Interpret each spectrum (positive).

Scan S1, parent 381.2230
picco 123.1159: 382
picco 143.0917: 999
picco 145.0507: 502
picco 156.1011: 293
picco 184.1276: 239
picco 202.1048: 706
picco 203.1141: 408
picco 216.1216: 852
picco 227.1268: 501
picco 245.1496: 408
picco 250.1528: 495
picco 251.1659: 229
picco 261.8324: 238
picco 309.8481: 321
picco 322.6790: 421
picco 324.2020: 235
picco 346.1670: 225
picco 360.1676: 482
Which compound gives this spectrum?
No annotation. RT 13.9 min.

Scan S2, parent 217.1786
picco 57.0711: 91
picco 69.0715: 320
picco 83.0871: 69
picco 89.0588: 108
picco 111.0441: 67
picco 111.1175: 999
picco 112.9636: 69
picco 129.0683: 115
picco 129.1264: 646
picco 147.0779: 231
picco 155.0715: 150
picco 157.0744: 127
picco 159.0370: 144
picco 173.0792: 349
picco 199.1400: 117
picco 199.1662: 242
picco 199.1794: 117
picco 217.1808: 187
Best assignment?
Likely formula C12H24O3 ([M+H]+, ion C12H25O3+). Confidence 0.93. RT 13.9 min.
Peak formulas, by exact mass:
57.0711 C4H9+
69.0715 C5H9+
111.1175 C8H15+
129.1264 C8H17O+
217.1808 C12H25O3+ precursor
Candidates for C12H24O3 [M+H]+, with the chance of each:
CC(C)C(=O)OCC(C)(C)C(O)C(C)C: 20%
3-hydroxy-2,4,4-trimethylpentyl 2-methylpropanoate, CC(C)C(=O)OCC(C)C(O)C(C)(C)C: 3%
Propanoic acid, 2-methyl-, 2-ethyl-3-hydroxyhexyl ester, CCCC(O)C(CC)COC(=O)C(C)C: 3%
not listed: 74%

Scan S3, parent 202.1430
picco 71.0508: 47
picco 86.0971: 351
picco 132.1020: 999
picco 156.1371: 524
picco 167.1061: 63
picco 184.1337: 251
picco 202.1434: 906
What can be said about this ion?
Likely formula C10H19NO3 ([M+H]+, ion C10H20NO3+). Likely class: Carboxylic acids and derivatives. Confidence 0.83. RT 14.1 min.
Peak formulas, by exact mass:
86.0971 C5H12N+
132.1020 C6H14NO2+
156.1371 C9H18NO+
167.1061 C10H15O2+
184.1337 C10H18NO2+
202.1434 C10H20NO3+ precursor
Candidates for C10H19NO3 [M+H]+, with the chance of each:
3-methyl-2-(2-methylpropanoylamino)pentanoic acid, CCC(C)C(NC(=O)C(C)C)C(=O)O: 6%
C4:0 N-Acyl Leucine, CCCC(=O)NC(CC(C)C)C(=O)O: 4%
not listed: 90%

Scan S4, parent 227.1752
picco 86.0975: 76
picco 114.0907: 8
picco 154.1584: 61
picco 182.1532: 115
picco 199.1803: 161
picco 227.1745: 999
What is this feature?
The ion is C12H23N2O2+. Likely class: Carboxylic acids and derivatives. May be an in-source fragment. Confidence 1.00. RT 14.3 min.
Peak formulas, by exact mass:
86.0975 C5H12N+
114.0907 C6H12NO+
154.1584 C10H20N+
182.1532 C11H20NO+
199.1803 C11H23N2O+
227.1745 C12H23N2O2+ precursor

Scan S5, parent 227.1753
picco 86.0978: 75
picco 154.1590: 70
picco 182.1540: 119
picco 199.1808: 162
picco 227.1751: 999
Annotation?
The ion is C12H23N2O2+. Likely class: Carboxylic acids and derivatives. May be an in-source fragment. Confidence 1.00. RT 14.3 min.
Peak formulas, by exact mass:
86.0978 C5H12N+
154.1590 C10H20N+
182.1540 C11H20NO+
199.1808 C11H23N2O+
227.1751 C12H23N2O2+ precursor

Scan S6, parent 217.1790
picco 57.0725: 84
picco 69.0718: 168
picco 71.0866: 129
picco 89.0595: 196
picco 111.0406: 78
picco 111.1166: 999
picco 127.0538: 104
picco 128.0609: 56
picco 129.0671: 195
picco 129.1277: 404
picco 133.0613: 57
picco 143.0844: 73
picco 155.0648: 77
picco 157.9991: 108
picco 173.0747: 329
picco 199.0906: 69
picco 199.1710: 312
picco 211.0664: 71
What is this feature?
Likely formula C12H24O3 ([M+H]+, ion C12H25O3+). Confidence 0.91. RT 14.6 min.
Peak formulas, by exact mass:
71.0866 C5H11+
111.1166 C8H15+
129.1277 C8H17O+
199.1710 C12H23O2+
Candidates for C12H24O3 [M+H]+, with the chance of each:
CC(C)C(=O)OCC(C)(C)C(O)C(C)C: 20%
3-hydroxy-2,4,4-trimethylpentyl 2-methylpropanoate, CC(C)C(=O)OCC(C)C(O)C(C)(C)C: 3%
Propanoic acid, 2-methyl-, 2-ethyl-3-hydroxyhexyl ester, CCCC(O)C(CC)COC(=O)C(C)C: 3%
not listed: 74%

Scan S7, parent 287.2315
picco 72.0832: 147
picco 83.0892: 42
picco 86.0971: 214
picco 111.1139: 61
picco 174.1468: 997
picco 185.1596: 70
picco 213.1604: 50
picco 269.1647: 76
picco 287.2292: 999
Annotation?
No annotation. RT 14.9 min.

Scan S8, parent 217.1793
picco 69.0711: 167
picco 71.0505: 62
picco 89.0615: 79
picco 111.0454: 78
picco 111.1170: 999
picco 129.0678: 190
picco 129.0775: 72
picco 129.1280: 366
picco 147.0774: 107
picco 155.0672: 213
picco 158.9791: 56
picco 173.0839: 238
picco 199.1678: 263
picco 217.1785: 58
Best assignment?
Likely formula C12H24O3 ([M+H]+, ion C12H25O3+). Confidence 0.95. RT 15.0 min.
Peak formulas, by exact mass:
69.0711 C5H9+
71.0505 C4H7O+
111.1170 C8H15+
129.1280 C8H17O+
199.1678 C12H23O2+
217.1785 C12H25O3+ precursor
Candidates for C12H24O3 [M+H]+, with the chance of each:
CC(C)C(=O)OCC(C)(C)C(O)C(C)C: 20%
3-hydroxy-2,4,4-trimethylpentyl 2-methylpropanoate, CC(C)C(=O)OCC(C)C(O)C(C)(C)C: 3%
Propanoic acid, 2-methyl-, 2-ethyl-3-hydroxyhexyl ester, CCCC(O)C(CC)COC(=O)C(C)C: 3%
not listed: 74%

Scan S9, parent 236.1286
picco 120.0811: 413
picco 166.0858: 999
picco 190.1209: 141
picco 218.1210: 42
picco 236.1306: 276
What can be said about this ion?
Tentative composition C13H18NO3+. Likely class: Carboxylic acids and derivatives. Confidence 0.81. RT 15.0 min.
Peak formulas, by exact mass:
120.0811 C8H10N+
166.0858 C9H12NO2+
190.1209 C12H16NO+
236.1306 C13H18NO3+ precursor
Candidates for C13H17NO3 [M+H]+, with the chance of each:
2-(2-methylpropanoylamino)-3-phenylpropanoic acid, CC(C)C(=O)NC(Cc1ccccc1)C(=O)O: 29%
Phe-C4:0, CCCC(=O)NC(Cc1ccccc1)C(=O)O: 16%
not listed: 55%

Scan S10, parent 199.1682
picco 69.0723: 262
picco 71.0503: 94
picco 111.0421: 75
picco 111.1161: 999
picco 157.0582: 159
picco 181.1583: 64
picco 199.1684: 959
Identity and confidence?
The ion is C12H23O2+. Confidence 0.92. RT 15.1 min.
Peak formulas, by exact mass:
71.0503 C4H7O+
111.1161 C8H15+
181.1583 C12H21O+
199.1684 C12H23O2+ precursor

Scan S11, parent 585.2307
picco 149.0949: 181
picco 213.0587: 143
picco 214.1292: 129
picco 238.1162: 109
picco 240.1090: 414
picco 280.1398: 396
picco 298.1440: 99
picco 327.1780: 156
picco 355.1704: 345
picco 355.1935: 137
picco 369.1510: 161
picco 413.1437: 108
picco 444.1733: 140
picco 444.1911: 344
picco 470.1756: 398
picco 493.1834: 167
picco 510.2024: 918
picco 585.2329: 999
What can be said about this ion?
Unknown. RT 15.6 min.

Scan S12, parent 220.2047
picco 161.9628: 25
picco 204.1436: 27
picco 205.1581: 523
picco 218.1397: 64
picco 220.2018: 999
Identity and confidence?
Not annotated. RT 15.8 min.

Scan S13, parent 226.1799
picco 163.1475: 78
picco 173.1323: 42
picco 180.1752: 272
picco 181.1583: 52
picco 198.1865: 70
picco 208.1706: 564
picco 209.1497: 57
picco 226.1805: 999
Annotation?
The ion is C13H24NO2+. Confidence 1.00. RT 16.2 min.
Peak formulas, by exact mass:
163.1475 C12H19+
173.1323 C13H17+
180.1752 C12H22N+
181.1583 C12H21O+
198.1865 C12H24NO+
208.1706 C13H22NO+
226.1805 C13H24NO2+ precursor

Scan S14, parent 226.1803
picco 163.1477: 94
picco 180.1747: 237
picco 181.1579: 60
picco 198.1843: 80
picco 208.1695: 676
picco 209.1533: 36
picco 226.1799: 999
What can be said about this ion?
The ion is C13H24NO2+. Confidence 1.00. RT 16.2 min.
Peak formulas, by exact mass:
163.1477 C12H19+
180.1747 C12H22N+
181.1579 C12H21O+
198.1843 C12H24NO+
208.1695 C13H22NO+
209.1533 C13H21O2+
226.1799 C13H24NO2+ precursor

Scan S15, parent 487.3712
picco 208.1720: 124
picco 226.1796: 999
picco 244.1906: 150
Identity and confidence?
The ion is C26H51N2O6+. Confidence 0.97. RT 16.3 min.
Peak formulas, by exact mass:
226.1796 C13H24NO2+
244.1906 C13H26NO3+

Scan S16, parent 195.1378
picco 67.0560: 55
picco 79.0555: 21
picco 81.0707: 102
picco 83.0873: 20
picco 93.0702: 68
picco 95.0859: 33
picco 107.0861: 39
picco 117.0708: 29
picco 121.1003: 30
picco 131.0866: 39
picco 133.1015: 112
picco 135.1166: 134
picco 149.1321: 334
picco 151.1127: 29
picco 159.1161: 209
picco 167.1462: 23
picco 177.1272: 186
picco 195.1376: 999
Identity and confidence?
The ion is C12H19O2+. Confidence 1.00. RT 16.4 min.
Peak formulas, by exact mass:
79.0555 C6H7+
81.0707 C6H9+
93.0702 C7H9+
95.0859 C7H11+
107.0861 C8H11+
117.0708 C9H9+
121.1003 C9H13+
131.0866 C10H11+
133.1015 C10H13+
135.1166 C10H15+
149.1321 C11H17+
151.1127 C10H15O+
159.1161 C12H15+
177.1272 C12H17O+
195.1376 C12H19O2+ precursor

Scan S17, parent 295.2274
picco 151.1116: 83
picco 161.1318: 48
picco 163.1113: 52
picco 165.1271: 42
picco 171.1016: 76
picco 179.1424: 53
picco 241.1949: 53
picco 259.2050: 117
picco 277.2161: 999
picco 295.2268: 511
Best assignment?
The ion is C18H31O3+. Likely class: Fatty Acyls. Confidence 0.99. RT 16.4 min.
Peak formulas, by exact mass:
151.1116 C10H15O+
161.1318 C12H17+
163.1113 C11H15O+
165.1271 C11H17O+
171.1016 C9H15O3+
179.1424 C12H19O+
241.1949 C18H25+
259.2050 C18H27O+
277.2161 C18H29O2+
295.2268 C18H31O3+ precursor

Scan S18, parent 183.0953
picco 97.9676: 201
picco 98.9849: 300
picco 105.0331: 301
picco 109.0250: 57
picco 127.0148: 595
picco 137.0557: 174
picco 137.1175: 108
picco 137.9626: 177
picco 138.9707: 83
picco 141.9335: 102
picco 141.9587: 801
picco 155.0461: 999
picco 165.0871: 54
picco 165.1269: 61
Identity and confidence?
Not annotated. RT 16.6 min.

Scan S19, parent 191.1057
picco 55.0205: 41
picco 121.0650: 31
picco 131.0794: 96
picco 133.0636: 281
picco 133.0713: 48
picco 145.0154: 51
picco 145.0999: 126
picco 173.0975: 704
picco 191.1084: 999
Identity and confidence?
Likely formula C12H14O2 ([M+H]+, ion C12H15O2+). Confidence 0.94. RT 16.6 min.
Peak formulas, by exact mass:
121.0650 C8H9O+
133.0636 C9H9O+
145.0999 C11H13+
173.0975 C12H13O+
191.1084 C12H15O2+ precursor

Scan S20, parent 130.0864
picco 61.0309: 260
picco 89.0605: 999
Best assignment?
The ion is C6H12NO2+. Confidence 1.00. RT 16.7 min.
Peak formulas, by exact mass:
89.0605 C4H9O2+

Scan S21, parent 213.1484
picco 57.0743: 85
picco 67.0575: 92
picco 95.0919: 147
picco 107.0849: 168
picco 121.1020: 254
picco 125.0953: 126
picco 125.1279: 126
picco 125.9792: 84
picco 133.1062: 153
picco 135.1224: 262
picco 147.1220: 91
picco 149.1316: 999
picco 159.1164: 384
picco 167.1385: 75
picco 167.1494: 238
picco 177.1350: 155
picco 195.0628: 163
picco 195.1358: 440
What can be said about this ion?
The ion is C12H21O3+. Confidence 0.99. RT 16.8 min.
Peak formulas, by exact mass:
107.0849 C8H11+
121.1020 C9H13+
125.0953 C8H13O+
149.1316 C11H17+
159.1164 C12H15+

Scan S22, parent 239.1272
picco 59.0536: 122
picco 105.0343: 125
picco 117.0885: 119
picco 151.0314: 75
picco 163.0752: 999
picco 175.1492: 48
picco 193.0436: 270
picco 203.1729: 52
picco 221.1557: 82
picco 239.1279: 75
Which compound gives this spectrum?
Likely formula C13H18O4 ([M+H]+, ion C13H19O4+). Likely class: Benzene and substituted derivatives. Confidence 0.92. RT 16.8 min.
Peak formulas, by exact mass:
105.0343 C7H5O+
163.0752 C10H11O2+
239.1279 C13H19O4+ precursor
Candidates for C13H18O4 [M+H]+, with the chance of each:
1-(2-hydroxypropoxy)propan-2-yl benzoate, CC(O)COCC(C)OC(=O)c1ccccc1: 17%
1-(1-hydroxypropan-2-yloxy)propan-2-yl benzoate, CC(CO)OCC(C)OC(=O)c1ccccc1: 5%
2-(2-hydroxypropoxy)propyl benzoate, CC(O)COC(C)COC(=O)c1ccccc1: 3%
3-(3-hydroxypropoxy)propyl benzoate, O=C(OCCCOCCCO)c1ccccc1: 3%
not listed: 72%

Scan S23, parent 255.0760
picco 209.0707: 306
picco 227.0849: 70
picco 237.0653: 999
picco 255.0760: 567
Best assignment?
Likely formula C14H10N2O3 ([M+H]+, ion C14H11N2O3+). Confidence 0.97. RT 16.9 min.
Peak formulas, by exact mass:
209.0707 C13H9N2O+
237.0653 C14H9N2O2+
255.0760 C14H11N2O3+ precursor
Candidates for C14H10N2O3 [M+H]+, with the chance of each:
6-(hydroxymethyl)phenazine-1-carboxylic acid, O=C(O)c1cccc2nc3c(CO)cccc3nc12: 23%
not listed: 77%

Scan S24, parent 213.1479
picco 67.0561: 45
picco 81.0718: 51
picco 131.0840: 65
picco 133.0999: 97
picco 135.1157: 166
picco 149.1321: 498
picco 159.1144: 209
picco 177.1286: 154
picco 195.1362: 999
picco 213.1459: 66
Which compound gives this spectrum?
The ion is C12H21O3+. Confidence 1.00. RT 17.1 min.
Peak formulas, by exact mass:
131.0840 C10H11+
133.0999 C10H13+
135.1157 C10H15+
149.1321 C11H17+
177.1286 C12H17O+
195.1362 C12H19O2+

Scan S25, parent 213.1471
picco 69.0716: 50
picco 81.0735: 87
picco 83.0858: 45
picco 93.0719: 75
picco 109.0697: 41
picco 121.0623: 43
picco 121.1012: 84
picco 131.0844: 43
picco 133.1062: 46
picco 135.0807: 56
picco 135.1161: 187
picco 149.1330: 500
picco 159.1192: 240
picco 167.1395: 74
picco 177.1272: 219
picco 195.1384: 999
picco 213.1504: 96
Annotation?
Likely formula C12H20O3 ([M+H]+, ion C12H21O3+). Confidence 0.82. RT 17.3 min.
Peak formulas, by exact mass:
83.0858 C6H11+
121.1012 C9H13+
131.0844 C10H11+
135.0807 C9H11O+
135.1161 C10H15+
149.1330 C11H17+
177.1272 C12H17O+
195.1384 C12H19O2+
213.1504 C12H21O3+ precursor
Candidates, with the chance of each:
Dodecanedioic acid, O=C(O)CCCCCCCCCCC(=O)O as [M+H-H2O]+: 17%
oxacyclotridecane-2,9-dione, O=C1CCCCCCC(=O)OCCCC1 as [M+H]+: 5%
not listed: 78%

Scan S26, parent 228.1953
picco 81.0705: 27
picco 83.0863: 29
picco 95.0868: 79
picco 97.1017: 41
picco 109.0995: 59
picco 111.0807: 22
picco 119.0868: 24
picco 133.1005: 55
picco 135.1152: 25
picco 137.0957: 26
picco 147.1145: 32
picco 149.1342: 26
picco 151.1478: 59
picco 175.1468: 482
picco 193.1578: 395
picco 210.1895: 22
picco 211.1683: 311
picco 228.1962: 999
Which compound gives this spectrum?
The ion is C13H26NO2+. Likely class: Fatty Acyls. Confidence 1.00. RT 17.4 min.
Peak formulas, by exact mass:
81.0705 C6H9+
83.0863 C6H11+
95.0868 C7H11+
97.1017 C7H13+
111.0807 C7H11O+
119.0868 C9H11+
133.1005 C10H13+
135.1152 C10H15+
151.1478 C11H19+
175.1468 C13H19+
193.1578 C13H21O+
211.1683 C13H23O2+
228.1962 C13H26NO2+ precursor

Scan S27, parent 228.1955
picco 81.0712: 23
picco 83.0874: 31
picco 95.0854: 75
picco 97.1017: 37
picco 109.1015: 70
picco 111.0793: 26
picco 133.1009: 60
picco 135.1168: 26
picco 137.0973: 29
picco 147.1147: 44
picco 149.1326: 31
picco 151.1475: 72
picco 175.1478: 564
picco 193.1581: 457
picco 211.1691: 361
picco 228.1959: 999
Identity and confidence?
The ion is C13H26NO2+. Likely class: Fatty Acyls. Confidence 1.00. RT 17.4 min.
Peak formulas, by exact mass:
81.0712 C6H9+
95.0854 C7H11+
97.1017 C7H13+
109.1015 C8H13+
111.0793 C7H11O+
133.1009 C10H13+
135.1168 C10H15+
149.1326 C11H17+
151.1475 C11H19+
175.1478 C13H19+
193.1581 C13H21O+
211.1691 C13H23O2+
228.1959 C13H26NO2+ precursor

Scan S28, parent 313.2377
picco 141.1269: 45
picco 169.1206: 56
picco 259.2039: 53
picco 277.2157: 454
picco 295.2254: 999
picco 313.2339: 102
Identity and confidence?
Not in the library, but it fragments like FA 18:3;O offset by +18.0106 = +H2O. That gives C18H33O4+. Reads as water added: a hydrated form, or a less dehydrated ion of the same compound. Treat the relationship as a lead only. RT 17.6 min.
Peak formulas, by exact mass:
169.1206 C10H17O2+
259.2039 C18H27O+
277.2157 C18H29O2+
295.2254 C18H31O3+
313.2339 C18H33O4+ precursor

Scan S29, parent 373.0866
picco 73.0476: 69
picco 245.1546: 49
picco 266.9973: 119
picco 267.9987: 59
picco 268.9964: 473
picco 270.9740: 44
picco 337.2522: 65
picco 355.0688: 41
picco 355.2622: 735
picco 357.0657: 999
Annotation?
Not annotated. RT 17.8 min.

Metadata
Acquired on: TripleTOF 5600
Study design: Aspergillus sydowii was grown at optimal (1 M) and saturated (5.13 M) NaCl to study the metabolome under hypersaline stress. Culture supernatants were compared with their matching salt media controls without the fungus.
Run details: material: culture medium; treatment: 5.13 M NaCl; run type: medium control; method: TripleTOF 5600+ positive, Phenyl-Hexyl nanoLC
Study: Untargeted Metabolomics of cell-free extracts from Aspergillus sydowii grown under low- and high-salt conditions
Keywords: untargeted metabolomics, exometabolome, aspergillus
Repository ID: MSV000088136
